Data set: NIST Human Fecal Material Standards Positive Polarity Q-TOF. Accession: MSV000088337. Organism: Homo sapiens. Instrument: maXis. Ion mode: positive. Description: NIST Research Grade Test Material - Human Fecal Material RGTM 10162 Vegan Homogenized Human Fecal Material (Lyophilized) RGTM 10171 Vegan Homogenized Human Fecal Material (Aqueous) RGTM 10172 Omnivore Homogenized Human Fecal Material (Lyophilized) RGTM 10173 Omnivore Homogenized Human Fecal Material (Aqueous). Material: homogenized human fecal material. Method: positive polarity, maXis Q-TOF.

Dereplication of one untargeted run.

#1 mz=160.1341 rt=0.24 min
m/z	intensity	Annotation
60.080	8	C3H10N+
83.049	32	C5H7O+ loss of C3H11NO
101.059	48	C5H9O2+ loss of C3H9N
102.062	3
138.964	3
148.961	4
156.976	3
158.120	3
160.134	100	C8H18NO2+ (precursor)
The ion is C8H18NO2+.

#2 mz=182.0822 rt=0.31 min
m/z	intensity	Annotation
91.054	100	C7H7+ loss of C2H5NO3
92.057	6
95.049	41	C6H7O+ loss of C3H5NO2
103.055	5	C8H7+ loss of CH5NO3
105.045	6
107.049	24	C7H7O+ loss of C2H5NO2
109.063	5
115.054	5
117.069	9
118.065	9	C8H8N+ loss of CH2O2 + H2O
119.049	53	C8H7O+ loss of CH5NO2
120.052	4
123.045	43	C7H7O2+ loss of C2H5NO
136.076	72	C8H10NO+ loss of CH2O2
145.064	4
147.046	10
148.039	13
156.977	7
Formula C9H11NO3, ion [M+H]+. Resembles Tyrosine (NC(Cc1ccc(O)cc1)C(=O)O) but not peak for peak; possibly an isomer. Could also be 3-Hydroxyphenylalanine (NC(Cc1cccc(O)c1)C(=O)O).

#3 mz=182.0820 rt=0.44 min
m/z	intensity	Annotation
91.054	100	C7H7+ loss of C2H5NO3
95.049	34	C6H7O+ loss of C3H5NO2
96.049	5
103.054	5	C8H7+ loss of CH5NO3
107.049	16	C7H7O+ loss of C2H5NO2
108.044	8
109.064	5	C7H9O+ loss of C2H3NO2
118.065	8	C8H8N+ loss of CH2O2 + H2O
119.050	54	C8H7O+ loss of CH5NO2
123.044	41	C7H7O2+ loss of C2H5NO
124.049	6
133.054	7
136.076	53	C8H10NO+ loss of CH2O2
137.079	6
147.045	5	C9H7O2+ loss of H2O + NH3
148.040	20
150.055	5
180.103	8
C9H11NO3, [M+H]+: Tyrosine or an isomer (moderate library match). c1cc(O)ccc1CC(N)C(=O)O Could also be 3-Hydroxyphenylalanine (NC(Cc1cccc(O)c1)C(=O)O).

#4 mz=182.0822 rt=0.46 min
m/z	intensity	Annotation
84.080	5
91.054	100	C7H7+ loss of C2H5NO3
92.057	6
95.049	46	C6H7O+ loss of C3H5NO2
103.054	4	C8H7+ loss of CH5NO3
107.049	14	C7H7O+ loss of C2H5NO2
108.044	9
109.063	4
118.066	6	C8H8N+ loss of CH2O2 + H2O
119.049	55	C8H7O+ loss of CH5NO2
123.044	46	C7H7O2+ loss of C2H5NO
136.041	7
136.076	58	C8H10NO+ loss of CH2O2
137.080	5
147.045	6	C9H7O2+ loss of H2O + NH3
148.041	8
154.051	5
180.103	8
C9H11NO3, [M+H]+: Tyrosine or an isomer (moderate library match). NC(Cc1ccc(O)cc1)C(=O)O

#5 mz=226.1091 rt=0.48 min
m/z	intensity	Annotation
70.065	6	C4H8N+
80.049	6	C5H6N+
84.080	7	C5H10N+
96.042	6
108.044	15	C6H6NO+
120.080	14	C8H10N+
124.040	6	C6H6NO2+
125.070	7
126.055	100	C6H8NO2+
127.039	38	C6H7O3+ loss of C5H9NO
136.075	9	C8H10NO+ loss of C3H6O3
152.075	7
164.074	9
178.089	6
180.106	6
208.098	14	C11H14NO3+ loss of H2O
210.124	6
226.110	50	C11H16NO4+ (precursor)
Ion C11H16NO4+, likely [M+H]+ of C11H15NO4; structure open.

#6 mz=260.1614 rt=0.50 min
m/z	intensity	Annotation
83.060	26	C4H7N2+
84.044	94	C4H6NO+
84.080	44	C5H10N+
86.096	100	C5H12N+
100.075	12	C5H10NO+
114.055	9	C5H8NO2+
116.071	9	C5H10NO2+
120.080	16
129.067	30	C5H9N2O2+
129.101	15	C6H13N2O+
132.104	35	C6H14NO2+
146.092	13	C5H12N3O2+
166.092	12
184.079	10
196.151	11
197.131	30	C10H17N2O2+ loss of CH5NO2
232.078	9
242.150	30	C11H20N3O3+ loss of H2O
Ion C11H22N3O4+, likely [M+H]+ of C11H21N3O4; structure open.
Chance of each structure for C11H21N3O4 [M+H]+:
Gln-Leu, CC(C)CC(NC(=O)C(N)CCC(N)=O)C(=O)O, p=0.54
Gln-Ile, CCC(C)C(NC(=O)C(N)CCC(N)=O)C(=O)O, p=0.05
not listed, p=0.41

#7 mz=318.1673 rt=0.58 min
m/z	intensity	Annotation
84.044	14	C4H6NO+
84.080	12
86.096	100	C5H12N+
102.055	13	C4H8NO2+
116.071	18	C5H10NO2+
129.102	13	C6H13N2O+
130.050	18	C5H8NO3+
132.102	13	C6H14NO2+
138.093	12
141.104	19	C7H13N2O+
143.119	43	C7H15N2O+
155.118	17	C8H15N2O+
166.088	11	C9H12NO2+
173.130	33	C8H17N2O2+
197.128	11	C10H17N2O2+
199.087	11	C12H11N2O+
211.088	11
215.140	15	C10H19N2O3+
Ion C13H24N3O6+, likely [M+H]+ of C13H23N3O6; structure open.

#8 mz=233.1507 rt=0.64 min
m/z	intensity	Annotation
69.070	7	C5H9+
70.063	17
72.081	8	C4H10N+
74.059	48	C3H8NO+
84.079	15
85.077	8	C4H9N2+
86.096	100	C5H12N+
120.080	44	C8H10N+
129.103	10	C6H13N2O+
131.061	7	C8H7N2+
132.102	23	C6H14NO2+
139.122	40	C8H15N2+ loss of C2H6O4
144.082	7	C10H10N+ loss of H11NO4
169.136	7	C9H17N2O+ loss of CH2O2 + H2O
173.099	7
185.073	9
185.129	20	C9H17N2O2+ loss of CH4O2
217.101	10
Ion C10H21N2O4+, likely [M+H]+ of C10H20N2O4; structure open. Class: Carboxylic acids and derivatives.

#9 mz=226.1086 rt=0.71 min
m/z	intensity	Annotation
82.065	3
101.060	2
116.071	2
125.047	3
126.055	100	C6H8NO2+
127.039	24	C6H7O3+ loss of C5H9NO
164.072	3
166.087	3
180.104	2
208.098	6	C11H14NO3+ loss of H2O
226.109	43	C11H16NO4+ (precursor)
Ion C11H16NO4+, likely [M+H]+ of C11H15NO4; structure open.
Chance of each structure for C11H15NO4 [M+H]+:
5-(3-hydroxy-2-methyl-4-oxo-1-pyridinyl)pentanoic acid, Cc1c(O)c(=O)ccn1CCCCC(=O)O, p=0.22
not listed, p=0.78

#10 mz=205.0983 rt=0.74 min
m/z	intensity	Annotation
91.055	10	C7H7+
115.054	21	C9H7+ loss of C2H6N2O2
117.058	16
118.065	100	C8H8N+ loss of C3H5NO2
119.068	6
130.066	19	C9H8N+ indolylmethyl (quinolinium)
132.081	29	C9H10N+ loss of C2H3NO2
142.066	24	C10H8N+ loss of CH5NO2
143.073	52
144.045	8
144.081	38	C10H10N+ loss of CH3NO2
145.083	5
146.060	91	C9H8NO+ loss of C2H5NO
147.064	9
159.093	15	C10H11N2+ tryptophan immonium
162.056	12
170.060	17	C11H8NO+ loss of H2O + NH3
188.072	14	C11H10NO2+ loss of NH3
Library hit: Tryptophan; C11H12N2O2; [M+H]+; NC(Cc1c[nH]c2ccccc12)C(=O)O. Isomers are not excluded.

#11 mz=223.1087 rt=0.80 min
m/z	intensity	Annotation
83.049	3
84.081	3
96.045	2
101.060	2
103.055	5	C8H7+
108.084	2
120.081	54	C8H10N+
121.081	4
123.091	5	C7H11N2+
126.055	100	C6H8NO2+ loss of C5H7NO
127.040	9	C6H7O3+ loss of C5H8N2
130.065	3
134.063	3
147.090	2
161.109	11	C10H13N2+ loss of CH2O3
166.082	2
207.116	5
208.100	4
Ion C11H15N2O3+, likely [M+H]+ of C11H14N2O3; structure open.
Chance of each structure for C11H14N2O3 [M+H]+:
Glycyl-phenylalanine, NCC(=O)NC(Cc1ccccc1)C(=O)O, p=0.43
not listed, p=0.57

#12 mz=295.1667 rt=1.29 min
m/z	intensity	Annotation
84.043	7
84.079	6
86.095	12	C5H12N+
91.054	11	C7H7+
101.057	7
103.054	7
119.049	21	C8H7O+
120.081	54	C8H10N+
136.076	100	C8H10NO+
137.080	11
149.108	12
166.089	9
195.114	20	C10H15N2O2+
197.128	12	C10H17N2O2+ loss of C5H6O2
260.103	17
278.113	7
293.153	8
295.167	29	C15H23N2O4+ (precursor)
Tentative: H-Tyr-Ile-OH (C15H22N2O4, [M+H]+), CCC(C)C(NC(=O)C(N)Cc1ccc(O)cc1)C(=O)O, or a close isomer. Could also be H-Tyr-Leu-OH (CC(C)CC(NC(=O)C(N)Cc1ccc(O)cc1)C(=O)O).

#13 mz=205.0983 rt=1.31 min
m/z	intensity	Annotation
91.054	10	C7H7+
115.055	26	C9H7+ loss of C2H6N2O2
117.060	14
118.065	100	C8H8N+ loss of C3H5NO2
119.070	6
130.065	23	C9H8N+ indolylmethyl (quinolinium)
132.081	23	C9H10N+ loss of C2H3NO2
142.066	23	C10H8N+ loss of CH5NO2
143.074	41
144.048	7
144.081	55	C10H10N+ loss of CH3NO2
146.061	79	C9H8NO+ loss of C2H5NO
147.066	13
155.060	7
159.093	18	C10H11N2+ tryptophan immonium
162.056	6
170.061	13	C11H8NO+ loss of H2O + NH3
188.071	19	C11H10NO2+ loss of NH3
Neutral formula C11H12N2O2 ([M+H]+); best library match Tryptophan, SMILES NC(Cc1c[nH]c2ccccc12)C(=O)O. Regioisomers cannot be ruled out by MS2.

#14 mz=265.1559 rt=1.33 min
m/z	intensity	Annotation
70.065	2
81.045	3
93.070	4
103.054	15	C8H7+
104.056	3
120.081	100	C8H10N+
121.085	11
122.071	16
144.048	4
147.097	2
148.076	2
163.091	4
165.103	6	C9H13N2O+
207.115	4
220.133	3
247.145	2
263.141	3
265.158	7	C14H21N2O3+ (precursor)
Ion C14H21N2O3+, likely [M+H]+ of C14H20N2O3; structure open. Class: Carboxylic acids and derivatives.
Chance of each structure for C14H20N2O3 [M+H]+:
Phenylalanylvaline, CC(C)C(NC(=O)C(N)Cc1ccccc1)C(=O)O, p=0.17
Valylphenylalanine, CC(C)C(N)C(=O)NC(Cc1ccccc1)C(=O)O, p=0.04
not listed, p=0.79

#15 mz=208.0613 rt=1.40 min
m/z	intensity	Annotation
91.055	2
92.050	3
96.044	8	C5H6NO+
107.049	3
116.050	24	C8H6N+ loss of C2H4O4
119.069	3
134.061	21	C8H8NO+ loss of C2H2O3
135.064	2
144.045	33	C9H6NO+ loss of CH2O2 + H2O
145.044	3
146.060	2
147.094	2
148.040	8	C8H6NO2+ loss of C2H4O2
162.056	100	C9H8NO2+ loss of CH2O2
163.034	3
163.059	8
Ion C10H10NO4+, likely [M+H]+ of C10H9NO4; structure open. Class: Indoles and derivatives.
Chance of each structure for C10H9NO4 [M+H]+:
2-(7-hydroxy-2-oxo-1,3-dihydroindol-3-yl)acetic acid, O=C(O)CC1C(=O)Nc2c(O)cccc21, p=0.14
2-(6-hydroxy-2-oxo-1,3-dihydroindol-3-yl)acetic acid, O=C(O)CC1C(=O)Nc2cc(O)ccc21, p=0.05
2-(5-hydroxy-2-oxo-1,3-dihydroindol-3-yl)acetic acid, O=C(O)CC1C(=O)Nc2ccc(O)cc21 (in silico), p=0.03
not listed, p=0.78

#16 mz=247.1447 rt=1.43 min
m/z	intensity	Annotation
117.059	7
118.066	42	C8H8N+
120.082	13	C8H10N+
129.070	16	C10H9+
130.065	15	C9H8N+
132.081	13	C9H10N+
142.067	9	C10H8N+
143.074	22
144.080	46	C10H10N+
146.061	100	C9H8NO+
147.064	10
156.081	78	C11H10N+ loss of C3H9NO2
157.084	12
160.079	6
170.061	14	C11H8NO+ loss of C3H11NO
174.091	7	C11H12NO+ loss of C3H7NO
184.078	7	C12H10NO+ loss of C2H9NO
188.072	38	C11H10NO2+ loss of C3H9N
The ion is C14H19N2O2+.

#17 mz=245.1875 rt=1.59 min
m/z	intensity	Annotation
84.081	24	C5H10N+
86.096	100	C5H12N+
87.098	7
91.055	7	C7H7+
98.097	6	C6H12N+
102.089	9
110.070	11
118.066	27	C8H8N+
130.067	11	C9H8N+
130.086	9	C6H12NO2+
132.077	6
142.068	7
143.074	6
144.082	18
146.062	43
156.080	25
170.059	6
188.072	13
Ion C12H25N2O3+, likely [M+H]+ of C12H24N2O3; structure open.

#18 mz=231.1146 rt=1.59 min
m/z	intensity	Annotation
72.081	3
86.096	4
116.070	6
117.066	4	C4H9N2O2+
118.067	7	C8H8N+
130.065	19	C9H8N+ indolylmethyl (quinolinium)
143.073	50
144.080	17
146.061	13	C9H8NO+ loss of C4H7NO
154.065	17	C11H8N+ loss of C2H7NO2
156.082	14	C11H10N+ loss of C2H5NO2
157.089	11
158.097	100	C11H12N+ loss of C2H3NO2
159.100	17
168.082	27	C12H10N+ loss of CH5NO2
169.088	8
170.094	4
188.072	5	C11H10NO2+ loss of C2H5N
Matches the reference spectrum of Tetrahydroharman-3-carboxylic acid. Formula C13H14N2O2, ion [M+H]+, structure CC1NC(C(=O)O)Cc2c1[nH]c1ccccc21.

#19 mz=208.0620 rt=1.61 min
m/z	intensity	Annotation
92.050	2
116.050	16	C8H6N+ loss of C2H4O4
134.060	16	C8H8NO+ loss of C2H2O3
144.045	29	C9H6NO+ loss of CH2O2 + H2O
148.042	5
162.056	100	C9H8NO2+ loss of CH2O2
163.061	5
Ion C10H10NO4+, likely [M+H]+ of C10H9NO4; structure open.
Chance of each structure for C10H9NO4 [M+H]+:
2-(7-hydroxy-2-oxo-1,3-dihydroindol-3-yl)acetic acid, O=C(O)CC1C(=O)Nc2c(O)cccc21, p=0.14
2-(6-hydroxy-2-oxo-1,3-dihydroindol-3-yl)acetic acid, O=C(O)CC1C(=O)Nc2cc(O)ccc21, p=0.05
2-(5-hydroxy-2-oxo-1,3-dihydroindol-3-yl)acetic acid, O=C(O)CC1C(=O)Nc2ccc(O)cc21 (in silico), p=0.03
not listed, p=0.78

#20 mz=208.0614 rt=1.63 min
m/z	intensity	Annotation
92.049	3
96.045	3
116.049	19	C8H6N+ loss of C2H4O4
117.056	3
134.061	19	C8H8NO+ loss of C2H2O3
144.046	30	C9H6NO+ loss of CH2O2 + H2O
148.040	8	C8H6NO2+ loss of C2H4O2
162.056	100	C9H8NO2+ loss of CH2O2
163.058	8
Ion C10H10NO4+, likely [M+H]+ of C10H9NO4; structure open.
Chance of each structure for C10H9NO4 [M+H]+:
2-(7-hydroxy-2-oxo-1,3-dihydroindol-3-yl)acetic acid, O=C(O)CC1C(=O)Nc2c(O)cccc21, p=0.14
2-(6-hydroxy-2-oxo-1,3-dihydroindol-3-yl)acetic acid, O=C(O)CC1C(=O)Nc2cc(O)ccc21, p=0.05
2-(5-hydroxy-2-oxo-1,3-dihydroindol-3-yl)acetic acid, O=C(O)CC1C(=O)Nc2ccc(O)cc21 (in silico), p=0.03
not listed, p=0.78

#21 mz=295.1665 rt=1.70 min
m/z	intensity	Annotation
84.079	8
86.097	9	C5H12N+
91.053	12	C7H7+
97.075	10
119.049	16	C8H7O+
120.081	26	C8H10N+
121.082	8
132.080	9
133.078	15	C8H9N2+
136.076	95	C8H10NO+
137.079	8
167.083	9	C8H11N2O2+
177.102	13	C10H13N2O+
186.094	9
195.113	58	C10H15N2O2+
260.106	11
293.149	8
295.167	100	C15H23N2O4+ (precursor)
Ion C15H23N2O4+, likely [M+H]+ of C15H22N2O4; structure open. Class: Carboxylic acids and derivatives.
Chance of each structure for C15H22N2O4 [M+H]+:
H-Tyr-Ile-OH, CCC(C)C(NC(=O)C(N)Cc1ccc(O)cc1)C(=O)O, p=0.26
H-Tyr-Leu-OH, CC(C)CC(NC(=O)C(N)Cc1ccc(O)cc1)C(=O)O, p=0.16
H-Leu-Tyr-OH, CC(C)CC(N)C(=O)NC(Cc1ccc(O)cc1)C(=O)O, p=0.06
Ile-Tyr, CCC(C)C(N)C(=O)NC(Cc1ccc(O)cc1)C(=O)O, p=0.04
not listed, p=0.48

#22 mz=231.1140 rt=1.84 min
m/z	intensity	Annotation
118.065	7	C8H8N+
130.065	15	C9H8N+ indolylmethyl (quinolinium)
141.069	3
143.074	48
144.081	14	C10H10N+ loss of C3H5NO2
146.062	10	C9H8NO+ loss of C4H7NO
154.066	16	C11H8N+ loss of C2H7NO2
155.071	3
156.081	15	C11H10N+ loss of C2H5NO2
157.088	13
158.097	100	C11H12N+ loss of C2H3NO2
159.101	6
167.074	5
168.082	30	C12H10N+ loss of CH5NO2
169.085	5
170.098	3	C12H12N+ loss of CH3NO2
188.072	3	C11H10NO2+ loss of C2H5N
214.085	4	C13H12NO2+ loss of NH3
Level 2: Tetrahydroharman-3-carboxylic acid | C13H14N2O2 | [M+H]+ | CC1NC(C(=O)O)Cc2c1[nH]c1ccccc21 Stereochemistry is not determined.

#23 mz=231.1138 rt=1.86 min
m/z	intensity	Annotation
117.059	3
118.065	8	C8H8N+
130.066	12	C9H8N+ indolylmethyl (quinolinium)
143.073	47
144.080	11
146.062	9	C9H8NO+ loss of C4H7NO
154.065	11	C11H8N+ loss of C2H7NO2
155.073	3
156.081	11	C11H10N+ loss of C2H5NO2
157.089	12
158.097	100	C11H12N+ loss of C2H3NO2
159.100	6
167.073	6
168.082	28	C12H10N+ loss of CH5NO2
169.089	5
170.095	3
188.073	5	C11H10NO2+ loss of C2H5N
196.077	3	C13H10NO+ loss of H2O + NH3
Tetrahydroharman-3-carboxylic acid, C13H14N2O2, [M+H]+, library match (level 2). SMILES CC1NC(C(=O)O)Cc2c1[nH]c1ccccc21

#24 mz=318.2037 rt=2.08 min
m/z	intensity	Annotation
72.080	30	C4H10N+
86.096	39	C5H12N+
102.092	11	C5H12NO+
114.094	10
120.079	6
129.102	6	C6H13N2O+
143.120	8
150.061	5
159.114	100	C7H15N2O2+
160.118	7
173.130	38	C8H17N2O2+
211.145	5	C11H19N2O2+
219.114	9	C12H15N2O2+ loss of C2H13NO3
230.098	5
259.120	13
277.133	29
284.117	8
302.127	13
Ion C14H28N3O5+, likely [M+H]+ of C14H27N3O5; structure open.
Chance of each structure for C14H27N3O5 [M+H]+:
Ser-Val-Leu, CC(C)CC(NC(=O)C(NC(=O)C(N)CO)C(C)C)C(=O)O, p=0.08
Ser-Val-Ile, CCC(C)C(NC(=O)C(NC(=O)C(N)CO)C(C)C)C(=O)O, p=0.05
Ser-Leu-Val, CC(C)CC(NC(=O)C(N)CO)C(=O)NC(C(=O)O)C(C)C, p=0.03
not listed, p=0.84

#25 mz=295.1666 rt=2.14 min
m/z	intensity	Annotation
83.049	4
84.079	2
86.096	3
91.053	4
95.060	7	C5H7N2+
101.060	9	C5H9O2+
119.050	3
121.077	5	C7H9N2+
132.070	2
133.077	21	C8H9N2+
136.076	21	C8H10NO+
149.108	3
177.103	9	C10H13N2O+
195.114	99	C10H15N2O2+
196.116	10
197.130	5	C10H17N2O2+ loss of C5H6O2
277.156	2
295.166	100	C15H23N2O4+ (precursor)
The ion is C15H23N2O4+.

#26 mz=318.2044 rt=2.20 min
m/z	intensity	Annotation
72.080	14	C4H10N+
84.081	14	C5H10N+
86.096	28	C5H12N+
87.056	6	C3H7N2O+
102.092	14	C5H12NO+
110.071	6	C5H8N3+
114.092	18	C6H12NO+
120.080	6	C8H10N+
129.103	12	C6H13N2O+
130.090	7
143.119	13	C7H15N2O+
159.114	100	C7H15N2O2+
160.118	7
173.132	13	C13H17+
195.092	15
203.094	10	C9H15O5+
219.113	10	C12H15N2O2+ loss of C2H13NO3
277.131	10
Ion C14H28N3O5+, likely [M+H]+ of C14H27N3O5; structure open. Class: Carboxylic acids and derivatives.
Chance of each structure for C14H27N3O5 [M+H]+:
Ser-Val-Leu, CC(C)CC(NC(=O)C(NC(=O)C(N)CO)C(C)C)C(=O)O, p=0.13
Ser-Val-Ile, CCC(C)C(NC(=O)C(NC(=O)C(N)CO)C(C)C)C(=O)O, p=0.07
not listed, p=0.80

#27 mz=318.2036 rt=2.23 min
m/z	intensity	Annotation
72.081	15	C4H10N+
84.081	12	C5H10N+
86.097	28	C5H12N+
102.092	18	C5H12NO+
110.072	6	C5H8N3+
114.092	11	C6H12NO+
120.080	7	C8H10N+
123.116	9	C9H15+
128.108	6	C7H14NO+
129.102	12	C6H13N2O+
143.119	11	C7H15N2O+
159.114	100	C7H15N2O2+
160.116	12
173.129	22	C8H17N2O2+
195.091	10
203.091	8	C9H15O5+
219.114	6	C12H15N2O2+ loss of C2H13NO3
277.133	7
Ion C14H28N3O5+, likely [M+H]+ of C14H27N3O5; structure open.
Chance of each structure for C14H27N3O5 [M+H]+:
Ser-Val-Leu, CC(C)CC(NC(=O)C(NC(=O)C(N)CO)C(C)C)C(=O)O, p=0.13
Ser-Val-Ile, CCC(C)C(NC(=O)C(NC(=O)C(N)CO)C(C)C)C(=O)O, p=0.07
not listed, p=0.80

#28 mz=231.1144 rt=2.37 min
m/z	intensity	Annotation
115.056	7
118.065	9	C8H8N+
120.082	4
130.066	16	C9H8N+
131.069	4
143.074	46
144.079	15
146.060	9	C9H8NO+ loss of C4H7NO
154.066	15	C11H8N+ loss of C2H7NO2
156.082	15	C11H10N+ loss of C2H5NO2
157.089	16
158.097	100	C11H12N+ loss of C2H3NO2
159.101	9
167.073	5
168.082	32	C12H10N+ loss of CH5NO2
169.086	5
183.092	48
184.096	11
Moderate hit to Tetrahydroharman-3-carboxylic acid, CC1NC(C(=O)O)Cc2c1[nH]c1ccccc21; C13H14N2O2 as [M+H]+. The formula is firmer than the structure.

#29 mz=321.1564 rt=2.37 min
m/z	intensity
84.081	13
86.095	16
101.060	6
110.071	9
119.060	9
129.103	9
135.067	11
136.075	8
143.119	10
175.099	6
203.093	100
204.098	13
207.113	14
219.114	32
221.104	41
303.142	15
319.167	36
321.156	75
Not annotated.
